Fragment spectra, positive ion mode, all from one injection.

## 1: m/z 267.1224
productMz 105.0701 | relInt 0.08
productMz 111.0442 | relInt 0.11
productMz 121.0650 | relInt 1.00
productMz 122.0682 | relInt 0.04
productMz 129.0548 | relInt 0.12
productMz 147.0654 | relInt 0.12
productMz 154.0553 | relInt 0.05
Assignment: Ion formula C14H19O5+; adduct and structure open. Estimated probability 0.99. Elutes at 5.9 min.
Annotated peaks: 147.0654 C6H11O4+ loss of C8H8O; 129.0548 C6H9O3+ loss of C8H10O2; 121.0650 C8H9O+ loss of C6H10O4; 111.0442 C6H7O2+ loss of C8H12O3; 105.0701 C8H9+ loss of C6H10O5

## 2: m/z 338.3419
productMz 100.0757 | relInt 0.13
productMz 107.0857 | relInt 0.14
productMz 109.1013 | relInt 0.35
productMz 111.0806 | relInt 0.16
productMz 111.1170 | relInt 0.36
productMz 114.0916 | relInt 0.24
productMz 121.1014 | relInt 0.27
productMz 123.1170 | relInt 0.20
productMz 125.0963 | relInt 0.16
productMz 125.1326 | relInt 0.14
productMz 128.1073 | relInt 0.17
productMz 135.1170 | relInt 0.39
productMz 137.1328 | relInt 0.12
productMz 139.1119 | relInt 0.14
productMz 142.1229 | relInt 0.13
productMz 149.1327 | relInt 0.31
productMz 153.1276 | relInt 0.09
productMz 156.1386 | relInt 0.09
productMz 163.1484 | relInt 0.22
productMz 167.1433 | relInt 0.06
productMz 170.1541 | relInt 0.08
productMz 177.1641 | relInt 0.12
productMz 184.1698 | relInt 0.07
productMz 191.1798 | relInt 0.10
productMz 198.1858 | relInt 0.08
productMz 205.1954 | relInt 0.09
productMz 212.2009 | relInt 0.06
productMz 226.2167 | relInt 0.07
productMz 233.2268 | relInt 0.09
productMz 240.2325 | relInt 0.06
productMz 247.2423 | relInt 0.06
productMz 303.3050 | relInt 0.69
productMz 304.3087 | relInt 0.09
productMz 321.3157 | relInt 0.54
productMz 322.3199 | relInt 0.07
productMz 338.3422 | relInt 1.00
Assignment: C22H44NO+; most likely C22H43NO as [M+H]+. No structure assigned. Estimated probability 0.95. Elutes at 8.8 min.
Annotated peaks: 338.3422 precursor; 321.3157 C22H41O+ loss of NH3; 303.3050 C22H39+ loss of H2O + NH3; 240.2325 C15H30NO+ loss of C7H14; 226.2167 C14H28NO+ loss of C8H16; 212.2009 C13H26NO+ loss of C9H18; 198.1858 C12H24NO+ loss of C10H20; 184.1698 C11H22NO+ loss of C11H22; 177.1641 C13H21+ loss of C9H23NO; 170.1541 C10H20NO+ loss of C12H24; 167.1433 C11H19O+ loss of C11H25N; 163.1484 C12H19+ loss of C10H25NO; 156.1386 C9H18NO+ loss of C13H26; 153.1276 C10H17O+ loss of C12H27N; 149.1327 C11H17+ loss of C11H27NO; 142.1229 C8H16NO+ loss of C14H28; 139.1119 C9H15O+ loss of C13H29N; 137.1328 C10H17+; 135.1170 C10H15+; 128.1073 C7H14NO+; 125.1326 C9H17+; 125.0963 C8H13O+; 123.1170 C9H15+; 121.1014 C9H13+; 114.0916 C6H12NO+; 111.1170 C8H15+; 111.0806 C7H11O+; 109.1013 C8H13+; 107.0857 C8H11+; 100.0757 C5H10NO+

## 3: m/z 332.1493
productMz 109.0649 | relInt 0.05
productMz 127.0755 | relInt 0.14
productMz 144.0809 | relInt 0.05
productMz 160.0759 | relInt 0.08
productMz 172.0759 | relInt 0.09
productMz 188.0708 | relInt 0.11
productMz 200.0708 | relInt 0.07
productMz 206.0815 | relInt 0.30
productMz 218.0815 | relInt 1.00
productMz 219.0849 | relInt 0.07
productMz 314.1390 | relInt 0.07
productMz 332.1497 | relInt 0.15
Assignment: C18H22NO5+; most likely C18H21NO5 as [M+H]+. No structure assigned. Estimated probability 0.98. Elutes at 4.4 min.
Annotated peaks: 332.1497 precursor; 314.1390 C18H20NO4+ loss of H2O; 218.0815 C12H12NO3+ loss of C6H10O2; 206.0815 C11H12NO3+ loss of C7H10O2; 200.0708 C12H10NO2+ loss of C6H12O3; 188.0708 C11H10NO2+ loss of C7H12O3; 172.0759 C11H10NO+ loss of C7H12O4; 160.0759 C10H10NO+ loss of C8H12O4; 144.0809 C10H10N+ loss of C8H12O5; 127.0755 C7H11O2+; 109.0649 C7H9O+

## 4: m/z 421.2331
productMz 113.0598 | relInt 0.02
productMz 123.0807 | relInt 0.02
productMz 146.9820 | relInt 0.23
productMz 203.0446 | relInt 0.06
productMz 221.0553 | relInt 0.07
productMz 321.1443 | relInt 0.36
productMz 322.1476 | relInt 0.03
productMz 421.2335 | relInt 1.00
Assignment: C18H39NaO7P+; most likely C18H39O7P as [M+Na]+. No structure assigned. Class: Organic phosphoric acids and derivatives. Estimated probability 0.99. Elutes at 7.5 min.
Possible structures for C18H39O7P [M+Na]+ (probability): 0.17 Tri(butoxyethyl)phosphate, CCCCOCCOP(=O)(OCCOCCCC)OCCOCCCC; 0.83 other
Annotated peaks: 421.2335 precursor; 321.1443 C12H27NaO6P+ loss of C6H12O; 221.0553 C6H15NaO5P+; 203.0446 C6H13NaO4P+; 146.9820 C2H5NaO4P+; 123.0807 C8H11O+; 113.0598 C6H9O2+

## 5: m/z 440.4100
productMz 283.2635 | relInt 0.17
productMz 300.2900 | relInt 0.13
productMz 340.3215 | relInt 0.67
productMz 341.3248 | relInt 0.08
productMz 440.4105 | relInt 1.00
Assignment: C27H54NO3+; most likely C27H53NO3 as [M+H]+. No structure assigned. Estimated probability 0.93. Elutes at 7.5 min.
Possible structures for C27H53NO3 [M+H]+ (probability): 0.20 CCCCCCCCCCCCCCCC(=O)OCCN1C(C)(C)CC(O)CC1(C)C (in silico); 0.80 other
Annotated peaks: 440.4105 precursor; 340.3215 C21H42NO2+ loss of C6H12O; 300.2900 C18H38NO2+ loss of C9H16O; 283.2635 C18H35O2+ loss of C9H19NO

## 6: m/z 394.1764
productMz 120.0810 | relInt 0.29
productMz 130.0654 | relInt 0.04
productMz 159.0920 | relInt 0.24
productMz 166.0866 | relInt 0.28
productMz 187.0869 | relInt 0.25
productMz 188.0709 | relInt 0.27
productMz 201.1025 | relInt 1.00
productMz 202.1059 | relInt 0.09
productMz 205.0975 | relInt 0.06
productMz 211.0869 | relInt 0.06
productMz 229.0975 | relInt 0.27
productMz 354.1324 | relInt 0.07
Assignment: C22H24N3O4+; most likely C22H23N3O4 as [M+H]+. No structure assigned. Class: Carboxylic acids and derivatives. Estimated probability 1.00. Elutes at 4.4 min.
Possible structures for C22H23N3O4 [M+H]+ (probability): 0.21 CC(=O)NC(Cc1c[nH]c2ccccc12)C(=O)NC(Cc1ccccc1)C(=O)O (in silico); 0.10 CC(=O)NC(Cc1ccccc1)C(=O)NC(Cc1c[nH]c2ccccc12)C(=O)O; 0.69 other
Annotated peaks: 229.0975 C13H13N2O2+ loss of C9H11NO2; 211.0869 C13H11N2O+ loss of C9H13NO3; 205.0975 C11H13N2O2+ loss of C11H11NO2; 201.1025 C12H13N2O+ loss of C10H11NO3; 188.0709 C11H10NO2+; 187.0869 C11H11N2O+; 166.0866 C9H12NO2+; 159.0920 C10H11N2+; 130.0654 C9H8N+; 120.0810 C8H10N+

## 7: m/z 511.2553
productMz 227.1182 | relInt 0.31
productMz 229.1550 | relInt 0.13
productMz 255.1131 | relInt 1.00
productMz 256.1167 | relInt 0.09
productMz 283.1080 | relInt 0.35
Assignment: C27H35N4O6+; most likely C27H34N4O6 as [M+H]+. No structure assigned. Estimated probability 0.95. Elutes at 4.5 min.
Annotated peaks: 283.1080 C16H15N2O3+; 255.1131 C15H15N2O2+; 229.1550 C11H21N2O3+; 227.1182 C14H15N2O+

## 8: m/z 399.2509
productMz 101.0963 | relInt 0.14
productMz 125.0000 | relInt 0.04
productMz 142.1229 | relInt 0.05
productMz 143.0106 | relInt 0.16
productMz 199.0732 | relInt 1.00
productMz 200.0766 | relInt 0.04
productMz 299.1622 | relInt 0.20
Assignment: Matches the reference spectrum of Tri(butoxyethyl)phosphate. Formula C18H39O7P, ion [M+H]+, structure CCCCOCCOP(=O)(OCCOCCCC)OCCOCCCC. Elutes at 7.5 min.
Annotated peaks: 299.1622 C12H28O6P+ (*OP(=O)(OCCOCCCC)OCCOCCCC); 199.0732 C6H16O5P+; 143.0106 C2H8O5P+; 125.0000 C2H6O4P+

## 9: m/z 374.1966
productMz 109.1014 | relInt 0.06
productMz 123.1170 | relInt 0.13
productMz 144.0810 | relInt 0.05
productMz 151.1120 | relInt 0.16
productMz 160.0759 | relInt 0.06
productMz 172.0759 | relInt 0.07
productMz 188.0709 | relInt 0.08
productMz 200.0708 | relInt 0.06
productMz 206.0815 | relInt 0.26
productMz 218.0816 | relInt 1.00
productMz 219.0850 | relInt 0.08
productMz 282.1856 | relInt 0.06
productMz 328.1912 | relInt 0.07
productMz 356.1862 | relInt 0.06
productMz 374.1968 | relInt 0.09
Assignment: C21H28NO5+; most likely C21H27NO5 as [M+H]+. No structure assigned. Estimated probability 0.85. Elutes at 5.6 min.
Annotated peaks: 374.1968 precursor; 356.1862 C21H26NO4+ loss of H2O; 328.1912 C20H26NO3+ loss of CH2O2; 282.1856 C19H24NO+ loss of C2H4O4; 218.0816 C12H12NO3+ loss of C9H16O2; 206.0815 C11H12NO3+ loss of C10H16O2; 200.0708 C12H10NO2+ loss of C9H18O3; 188.0709 C11H10NO2+ loss of C10H18O3; 172.0759 C11H10NO+; 160.0759 C10H10NO+; 151.1120 C10H15O+; 144.0810 C10H10N+; 123.1170 C9H15+; 109.1014 C8H13+

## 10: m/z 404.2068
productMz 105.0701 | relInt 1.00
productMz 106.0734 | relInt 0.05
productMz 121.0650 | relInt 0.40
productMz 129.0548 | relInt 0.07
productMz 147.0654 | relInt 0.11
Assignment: C22H30NO6+; most likely C22H26O6 as [M+NH4]+. No structure assigned. Estimated probability 0.96. Elutes at 5.8 min.
Possible structures for C22H26O6 [M+NH4]+ (probability): 0.47 Cc1ccc(C2OC3COC(c4ccc(C)cc4)OC3C(C(O)CO)O2)cc1; 0.09 Cc1ccc(C2OCC(C(O)C(O)C3COC(c4ccc(C)cc4)O3)O2)cc1; 0.04 Cc1ccccc1C1OC2COC(c3ccccc3C)OC2C(C(O)CO)O1; 0.03 Cc1ccc(C2OCC(C3OC(c4ccc(C)cc4)OC3C(O)CO)O2)cc1; 0.37 other
Annotated peaks: 147.0654 C6H11O4+; 129.0548 C6H9O3+; 121.0650 C8H9O+; 105.0701 C8H9+

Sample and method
Species: Streptomyces sp.
Mass spectrometer: Q Exactive
Material: culture extract
Method: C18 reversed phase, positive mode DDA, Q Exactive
Medium: ISP-2 agar
Time: 14 days
Extract: methanol
Data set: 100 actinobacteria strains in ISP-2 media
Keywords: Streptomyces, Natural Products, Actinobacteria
